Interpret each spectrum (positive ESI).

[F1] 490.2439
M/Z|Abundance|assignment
81.0699|104|C6H9+
93.0699|52|C7H9+
95.0492|59|C6H7O+
109.0648|149|C7H9O+
127.0754|226|C7H11O2+
132.0445|225|C8H6NO+
135.0805|72|C9H11O+
137.0598|337|C8H9O2+
150.0550|352|C8H8NO2+
176.0707|69|C10H10NO2+
177.0910|76|C11H13O2+
195.1015|48|C11H15O3+
284.1283|217|C17H18NO3+
287.1647|62|C18H23O3+
301.1605|55|
302.1385|989|C17H20NO4+
303.1419|113|
305.1752|121|C18H25O4+
323.1852|999|C18H27O5+
324.1884|133|
393.0696|76|
449.1315|76|
Best ion formula, uncertain: C26H36NO8+. tR 4.9 min.

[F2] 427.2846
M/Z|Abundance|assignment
67.0544|190|C5H7+
81.0699|185|C6H9+
85.0648|705|C5H9O+
95.0855|206|C7H11+
109.0648|331|C7H9O+
113.0597|425|C6H9O2+
119.0856|163|C9H11+
120.0445|455|
137.0598|365|C8H9O2+
145.1013|188|C11H13+
161.0962|223|C11H13O+
256.2272|530|
267.1744|652|C19H23O+
285.1850|763|C19H25O2+
297.2211|315|C21H29O+
313.2162|387|C21H29O2+
391.2622|345|C27H35O2+ (2 H2O lost)
408.2168|205|
409.2188|166|
409.2724|848|C27H37O3+ (H2O lost)
410.2760|169|
427.2826|999|precursor
The ion is C27H39O4+. tR 5.1 min.

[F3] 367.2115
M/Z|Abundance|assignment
79.0543|104|C6H7+
81.0699|148|C6H9+
85.0648|207|C5H9O+
91.0543|68|C7H7+
93.0699|140|C7H9+
95.0492|63|C6H7O+
95.0855|94|C7H11+
97.0648|99|C6H9O+
109.0648|604|C7H9O+
119.0856|178|C9H11+
121.0648|138|C8H9O+
133.1013|150|
137.0598|999|C8H9O2+
137.0959|120|C9H13O+
143.0856|78|C11H11+
161.0961|356|C11H13O+
165.0910|61|C10H13O2+
207.1015|64|C12H15O3+
271.1695|106|C18H23O2+ (C2H8O4 lost)
289.1799|174|C18H25O3+ (C2H6O3 lost)
307.1903|808|C18H27O4+ (C2H4O2 lost)
308.1937|97|
The ion is C20H31O6+. tR 4.9 min.

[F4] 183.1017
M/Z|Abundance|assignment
123.0440|170|C7H7O2+ (C3H8O lost)
139.0754|20|C8H11O2+ (C2H4O lost)
141.0546|999|C7H9O3+ (C3H6 lost)
142.0582|45|
165.0910|173|C10H13O2+ (H2O lost)
183.1017|451|precursor
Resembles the [M+H]+ spectrum of 2-Methyl-5-(prop-1-en-2-yl)cyclohex-3-enone (C=C(C)C1C=CC(C)C(=O)C1, m/z 151.1117); the precursor differs by +O2. Ion C10H15O3+, neutral C10H14O3. Likely change: two more oxygens. The formula is firmer than the structure. tR 4.8 min.

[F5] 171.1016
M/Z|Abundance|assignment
55.0181|38|
55.0545|36|
67.0543|44|
72.0444|60|
79.0543|91|C6H7+ (C3H8O3 lost)
83.0492|37|C5H7O+ (C4H8O2 lost)
83.0855|188|C6H11+ (C3H4O3 lost)
89.0709|119|
93.0699|631|C7H9+ (C2H6O3 lost)
94.0732|31|
95.0492|246|C6H7O+ (C3H8O2 lost)
107.0855|509|C8H11+ (CH2O2 + H2O lost)
109.1013|51|
111.0805|423|C7H11O+ (C2H4O2 lost)
117.0698|49|
125.0962|81|C8H13O+ (CH2O2 lost)
130.0499|32|
135.0805|999|C9H11O+ (2 H2O lost)
136.0839|71|
153.0910|873|C9H13O2+ (H2O lost)
154.0947|58|
171.1010|75|precursor
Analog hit: a known compound | CC=CC(CC(=O)O)CC(=O)O | [M+H]+ | delta -1.9793 | +CH2 -O. Ion C9H15O3+, neutral C9H14O3. Treat the relationship as a lead only. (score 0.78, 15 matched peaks). tR 5.1 min.

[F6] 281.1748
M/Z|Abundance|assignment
67.0544|354|C5H7+
69.0700|351|C5H9+
81.0699|521|C6H9+
83.0855|460|C6H11+
93.0699|477|C7H9+
95.0855|500|C7H11+
105.0699|325|C8H9+
107.0856|458|C8H11+
119.0856|598|C9H11+
121.1012|415|
131.0856|328|C10H11+
133.1013|397|
145.1013|298|C11H13+
147.0804|328|C10H11O+
157.1012|331|
159.1168|999|C12H15+
161.1326|335|C12H17+
187.1118|325|C13H15O+ (C3H10O3 lost)
199.1483|573|C15H19+ (CH6O4 lost)
217.1588|434|C15H21O+ (CH2O2 + H2O lost)
245.1537|635|C16H21O2+ (2 H2O lost)
263.1641|439|C16H23O3+ (H2O lost)
The ion is C16H25O4+. tR 4.8 min.

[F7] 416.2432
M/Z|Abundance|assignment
84.0444|412|C4H6NO+
102.0551|311|C4H8NO2+
105.0700|247|C8H9+
152.0343|589|C7H6NO3+
159.1169|299|C12H15+
161.1325|228|C12H17+
166.0863|364|C9H12NO2+
170.0448|305|C7H8NO4+
173.1326|473|C13H17+
188.0555|999|C7H10NO5+
201.1639|308|C15H21+
210.1126|770|C11H16NO3+
213.1639|261|C16H21+
227.1795|291|C17H23+
229.1951|380|C17H25+
237.1640|205|C18H21+
336.1961|245|C22H26NO2+ (C2H8O3 lost)
354.2062|210|C22H28NO3+ (C2H6O2 lost)
370.2378|631|C23H32NO3+ (CH2O2 lost)
380.2213|458|C24H30NO3+ (2 H2O lost)
398.2309|559|
416.2433|468|precursor
Likely formula C24H33NO5 ([M+H]+, ion C24H34NO5+). tR 5.1 min.

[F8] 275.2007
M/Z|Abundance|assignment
67.0544|57|C5H7+
81.0699|120|C6H9+
83.0856|52|C6H11+
91.0542|74|C7H7+
93.0699|92|C7H9+
95.0856|94|C7H11+
105.0700|188|C8H9+
107.0856|61|C8H11+
109.1012|60|C8H13+
119.0856|121|C9H11+
121.1012|66|
131.0856|79|C10H11+
133.1012|168|
135.1169|46|C10H15+
145.1012|112|C11H13+
147.1169|234|C11H15+
159.1169|129|C12H15+
161.1325|76|C12H17+
239.1794|60|C18H23+ (2 H2O lost)
257.1904|103|C18H25O+ (H2O lost)
258.1492|76|
275.2006|999|precursor
The ion is C18H27O2+. Class: Fatty Acyls. tR 5.0 min.

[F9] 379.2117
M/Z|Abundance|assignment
81.0700|271|C6H9+
87.0441|999|C4H7O2+
95.0856|360|C7H11+
107.0856|296|C8H11+
115.0391|486|C5H7O3+
119.0856|945|C9H11+
133.1013|358|
145.1013|406|C11H13+
147.1170|412|C11H15+
159.1169|433|C12H15+
175.1482|389|C13H19+
185.1327|267|C14H17+
203.1433|465|C14H19O+
221.1538|793|C14H21O2+
229.1589|782|C16H21O+
247.1694|282|C16H23O2+
297.1850|514|C20H25O2+ (CH6O4 lost)
315.1956|495|C20H27O3+ (CH2O2 + H2O lost)
325.1801|440|C21H25O3+ (3 H2O lost)
343.1905|907|C21H27O4+ (2 H2O lost)
361.2010|606|C21H29O5+ (H2O lost)
379.2083|399|precursor
The ion is C21H31O6+. tR 5.0 min.
Structure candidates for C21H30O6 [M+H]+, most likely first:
Tricycloalterfurene F, CC(=CC1CC2(C)OC3=C(CC2O1)C(=O)C(O)CC3)CCCC(C)C(=O)O 7%
Tricycloalterfurene E, CC(=CC1CC2(C)OC3=C(CC2O1)C(=O)CCC3O)CCCC(C)C(=O)O 3%
none of these 90%

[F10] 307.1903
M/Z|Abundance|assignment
71.0856|194|C5H11+
79.0543|74|C6H7+
81.0699|116|C6H9+
85.0648|116|C5H9O+
93.0699|100|C7H9+
95.0492|61|C6H7O+
97.0649|69|C6H9O+
99.0805|236|C6H11O+
109.0648|684|C7H9O+
119.0856|105|C9H11+
121.0648|90|C8H9O+
133.1013|90|
137.0598|999|C8H9O2+
137.0959|98|C9H13O+
151.1118|95|C10H15O+
161.0961|211|C11H13O+
173.0962|77|C12H13O+
179.1067|163|C11H15O2+
191.1067|128|C12H15O2+
271.1695|106|C18H23O2+ (2 H2O lost)
289.1799|208|C18H25O3+ (H2O lost)
307.1904|462|precursor
The ion is C18H27O4+. tR 4.9 min.

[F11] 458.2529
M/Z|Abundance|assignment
71.0492|72|C4H7O+
81.0700|79|C6H9+
93.0700|67|C7H9+
95.0856|106|C7H11+
109.0648|85|C7H9O+
121.1012|67|
132.0445|573|C8H6NO+
137.0598|160|C8H9O2+
150.0550|999|C8H8NO2+
244.1334|68|C15H18NO2+
252.1382|67|C17H18NO+
270.1490|145|C17H20NO2+
273.1855|72|C18H25O2+
286.1078|59|C16H16NO4+
288.1595|268|C17H22NO3+
291.1961|78|C18H27O3+
309.2062|317|C18H29O4+
404.2222|152|C26H30NO3+ (3 H2O lost)
422.2325|219|C26H32NO4+ (2 H2O lost)
440.2430|312|C26H34NO5+ (H2O lost)
441.2493|58|
458.2520|450|precursor
The ion is C26H36NO6+. tR 4.9 min.

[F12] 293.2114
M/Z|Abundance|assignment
67.0544|188|C5H7+
79.0542|156|C6H7+
81.0699|544|C6H9+
93.0699|257|C7H9+
95.0855|293|C7H11+
97.0648|143|C6H9O+
105.0699|187|C8H9+
107.0855|229|C8H11+
109.0648|287|C7H9O+
119.0855|208|C9H11+
121.1012|380|
133.1012|199|
137.0598|308|C8H9O2+
147.1168|303|C11H15+
159.1169|143|C12H15+
161.1324|295|C12H17+
165.0910|160|C10H13O2+
239.1795|202|C18H23+ (3 H2O lost)
257.0809|291|
257.1899|218|C18H25O+ (2 H2O lost)
275.2005|999|C18H27O2+ (H2O lost)
293.2120|428|precursor
The ion is C18H29O3+. tR 4.8 min.

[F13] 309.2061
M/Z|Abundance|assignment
71.0492|294|C4H7O+
79.0543|134|C6H7+
81.0699|237|C6H9+
85.0648|98|C5H9O+
93.0699|211|C7H9+
95.0855|498|C7H11+
107.0855|134|C8H11+
109.0648|754|C7H9O+
110.0682|127|
113.0961|148|C7H13O+
119.0856|123|C9H11+
121.1012|206|
135.1169|261|C10H15+
137.0598|999|C8H9O2+
138.0631|205|
139.0753|109|C8H11O2+
147.0804|118|C10H11O+
163.1119|120|C11H15O+
165.0910|139|C10H13O2+
273.1849|269|C18H25O2+ (2 H2O lost)
291.1956|266|C18H27O3+ (H2O lost)
309.2061|284|precursor
The ion is C18H29O4+. tR 4.8 min.

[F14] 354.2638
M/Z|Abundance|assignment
67.0544|364|C5H7+
69.0700|244|C5H9+
81.0699|653|C6H9+
93.0699|411|C7H9+
95.0856|556|C7H11+
107.0856|340|C8H11+
109.0648|315|C7H9O+
109.1012|300|C8H13+
119.0856|313|C9H11+
121.1012|362|
133.1012|258|
135.1169|380|C10H15+
137.0598|586|C8H9O2+
147.1169|248|C11H15+
151.1118|628|C10H15O+
173.0957|244|C12H13O+
223.1328|331|C13H19O3+
275.2007|427|C18H27O2+ (C2H9NO2 lost)
293.2110|999|C18H29O3+ (C2H7NO lost)
308.1937|229|
309.2072|659|C18H29O4+ (C2H7N lost)
354.2663|316|precursor
The ion is C20H36NO4+. tR 5.0 min.

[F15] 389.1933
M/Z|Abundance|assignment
109.0649|25|
137.0598|54|C8H9O2+
161.0961|17|
307.1909|17|
329.1721|649|C18H26NaO4+ (C2H4O2 lost)
330.1753|83|
389.1931|999|precursor
Likely formula C20H30O6 ([M+Na]+, ion C20H30NaO6+). tR 4.9 min.
Structure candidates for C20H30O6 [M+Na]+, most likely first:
CC=CC(CC1C(=O)C=CC1(O)CCCCCCCC(=O)O)OC(C)=O 19%
CCC1=C(COC(C)=O)C(=O)C(C)(C=C(C)C(OC(C)=O)C(C)CC)O1 10%
none of these 71%

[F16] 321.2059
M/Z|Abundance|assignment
79.0543|88|C6H7+
81.0699|160|C6H9+
85.0648|218|C5H9O+
91.0542|80|C7H7+
93.0699|157|C7H9+
95.0491|69|C6H7O+
95.0855|76|C7H11+
97.0648|112|C6H9O+
109.0648|563|C7H9O+
117.0699|52|C9H9+
119.0856|144|C9H11+
121.0648|161|C8H9O+
131.0855|48|C10H11+
133.1012|131|
137.0597|999|C8H9O2+
137.0959|106|C9H13O+
143.0856|88|C11H11+
147.0804|71|C10H11O+
161.0961|367|C11H13O+
271.1692|80|C18H23O2+ (CH6O2 lost)
289.1797|85|C18H25O3+ (CH4O lost)
321.2058|357|precursor
The ion is C19H29O4+. tR 4.8 min.

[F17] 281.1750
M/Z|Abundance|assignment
81.0700|201|C6H9+
93.0699|308|C7H9+
95.0856|257|C7H11+
107.0856|257|C8H11+
119.0856|556|C9H11+
121.1012|165|
133.1013|284|
139.0755|594|C8H11O2+
147.1169|166|C11H15+
153.0910|368|C9H13O2+
157.1012|166|
161.1326|159|C12H17+
165.0911|415|C10H13O2+
175.1120|287|
175.1482|838|C13H19+
199.1483|262|C15H19+ (CH6O4 lost)
203.1432|176|
217.1588|582|C15H21O+ (CH2O2 + H2O lost)
235.1693|986|C15H23O2+ (CH2O2 lost)
245.1537|999|C16H21O2+ (2 H2O lost)
263.1643|552|C16H23O3+ (H2O lost)
281.1750|177|precursor
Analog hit: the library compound | C=CC1(C)CC(O)C2(CCC3C(C)(C(=O)O)CCCC3(C)C2=O)C1 | [M+H]+ | delta -54.0470 | -C4H6. So [M+H]+ of C16H24O4. The formula is firmer than the structure. tR 5.1 min.

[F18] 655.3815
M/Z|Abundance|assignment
329.1721|261|C18H26NaO4+
330.1755|30|
331.1877|296|C18H28NaO4+
332.1914|32|
347.1834|8|
349.2006|8|
355.1877|10|
637.3702|307|C36H54NaO8+ (H2O lost)
638.3739|69|
655.3807|999|precursor
Likely formula C36H56O9 ([M+Na]+, ion C36H56NaO9+). tR 4.9 min.

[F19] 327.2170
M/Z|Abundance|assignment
69.0700|82|C5H9+
71.0492|67|C4H7O+
81.0699|159|C6H9+
93.0699|93|C7H9+
95.0855|113|C7H11+
97.0648|68|C6H9O+
107.0856|75|C8H11+
109.0648|222|C7H9O+
119.0856|63|C9H11+
121.1012|90|
135.1169|235|C10H15+
137.0598|445|C8H9O2+
145.1012|66|C11H13+
147.0804|81|C10H11O+
153.1274|158|C10H17O+
217.1433|217|C11H21O4+
255.1743|64|C18H23O+ (H8O4 lost)
273.1851|272|C18H25O2+ (3 H2O lost)
291.1956|999|C18H27O3+ (2 H2O lost)
292.1987|143|
309.2066|566|C18H29O4+ (H2O lost)
310.2096|142|
The ion is C18H31O5+. tR 5.1 min.

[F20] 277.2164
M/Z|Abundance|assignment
57.0338|72|C3H5O+
67.0544|133|C5H7+
79.0543|97|C6H7+
81.0699|188|C6H9+
93.0699|189|C7H9+
95.0856|218|C7H11+
107.0856|182|C8H11+
109.1013|165|C8H13+
119.0856|82|C9H11+
121.1012|250|
133.1013|76|
135.1169|287|C10H15+
145.1012|64|C11H13+
147.1170|91|C11H15+
149.1326|268|C11H17+
163.1117|62|C11H15O+
187.1483|87|C14H19+ (C4H10O2 lost)
241.1952|62|C18H25+ (2 H2O lost)
258.1491|166|
259.1523|218|
259.2056|93|C18H27O+ (H2O lost)
277.2162|999|precursor
The ion is C18H29O2+. tR 5.0 min.

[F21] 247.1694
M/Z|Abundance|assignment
81.0699|71|C6H9+
93.0699|100|C7H9+
95.0856|113|C7H11+
105.0699|95|C8H9+
107.0856|69|C8H11+
109.1012|206|C8H13+
119.0856|227|C9H11+
131.0856|108|C10H11+
133.1012|100|
139.0754|95|C8H11O2+
145.1012|407|C11H13+
147.1168|66|C11H15+
159.1168|245|C12H15+ (C4H8O2 lost)
165.0910|252|C10H13O2+ (C6H10 lost)
173.1325|96|C13H17+ (C3H6O2 lost)
187.1482|642|C14H19+ (C2H4O2 lost)
188.1516|58|
191.1067|147|C12H15O2+ (C4H8 lost)
201.1639|116|C15H21+ (CH2O2 lost)
205.1223|55|C13H17O2+ (C3H6 lost)
229.1589|108|C16H21O+ (H2O lost)
247.1693|999|precursor
The ion is C16H23O2+. tR 5.0 min.

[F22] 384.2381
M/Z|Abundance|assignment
79.0543|34|
81.0700|51|C6H9+
85.0649|89|C5H9O+
93.0700|49|C7H9+
95.0856|35|
97.0648|39|
109.0649|198|C7H9O+
119.0857|84|C9H11+
121.0649|49|C8H9O+
133.1014|68|
137.0599|477|C8H9O2+
137.0962|59|C9H13O+
143.0856|35|
159.1171|26|
161.0962|171|C11H13O+
165.0913|30|
207.1014|41|C12H15O3+
231.1386|26|
271.1696|73|C18H23O2+
289.1801|136|C18H25O3+ (C2H9NO3 lost)
307.1906|999|C18H27O4+ (C2H7NO2 lost)
308.1940|122|
The ion is C20H34NO6+. tR 5.1 min.

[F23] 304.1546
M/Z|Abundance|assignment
81.0699|30|
105.0699|22|
109.0649|42|C7H9O+
113.0597|294|C6H9O2+
133.1012|25|
137.0598|48|C8H9O2+
158.0602|26|
160.1118|25|
173.1325|25|
198.0551|23|
200.0707|37|
201.0911|58|C13H13O2+
212.0707|44|
240.1384|137|C16H18NO+ (CH2O2 + H2O lost)
243.1381|125|C16H19O2+ (CH3NO2 lost)
244.1415|37|
263.1621|24|
268.1333|999|C17H18NO2+ (2 H2O lost)
269.1358|100|
286.1440|370|C17H20NO3+ (H2O lost)
287.1470|30|
304.1548|348|precursor
The ion is C17H22NO4+. tR 5.0 min.

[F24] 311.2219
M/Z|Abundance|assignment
67.0544|335|C5H7+
71.0492|301|C4H7O+
71.0856|215|C5H11+
81.0699|999|C6H9+
93.0699|272|C7H9+
95.0855|545|C7H11+
99.0805|436|C6H11O+
107.0855|214|C8H11+
109.0648|687|C7H9O+
119.0855|212|C9H11+
121.1012|258|
123.1168|244|C9H15+
137.0598|901|C8H9O2+
137.1326|260|C10H17+
138.0631|250|
147.1168|275|C11H15+
159.1168|199|C12H15+
161.1325|190|C12H17+
165.0910|259|C10H13O2+
165.1276|194|C11H17O+
275.2005|799|C18H27O2+ (2 H2O lost)
293.2111|793|C18H29O3+ (H2O lost)
The ion is C18H31O4+. tR 4.9 min.

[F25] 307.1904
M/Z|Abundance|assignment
79.0542|95|C6H7+
81.0699|120|C6H9+
85.0648|200|C5H9O+
91.0542|67|C7H7+
93.0699|149|C7H9+
95.0491|65|C6H7O+
95.0855|73|C7H11+
97.0648|111|C6H9O+
109.0648|675|C7H9O+
117.0698|47|C9H9+
119.0855|162|C9H11+
121.0647|143|C8H9O+
133.1012|132|
137.0597|999|C8H9O2+
137.0958|117|C9H13O+
143.0855|77|C11H11+
147.0804|46|C10H11O+
161.0960|333|C11H13O+
165.0909|48|C10H13O2+
271.1693|87|C18H23O2+ (2 H2O lost)
289.1798|134|C18H25O3+ (H2O lost)
307.1902|485|precursor
The ion is C18H27O4+. tR 4.8 min.

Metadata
Species: Alternaria
MS platform: Q Exactive
Extract: ethyl acetate
Method: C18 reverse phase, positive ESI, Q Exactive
Material: fungal culture extract
Time: 3 weeks
Study: Chemical and Genetic Fungal Diversity
Keywords: LCMS, ALTERNARIA
Repository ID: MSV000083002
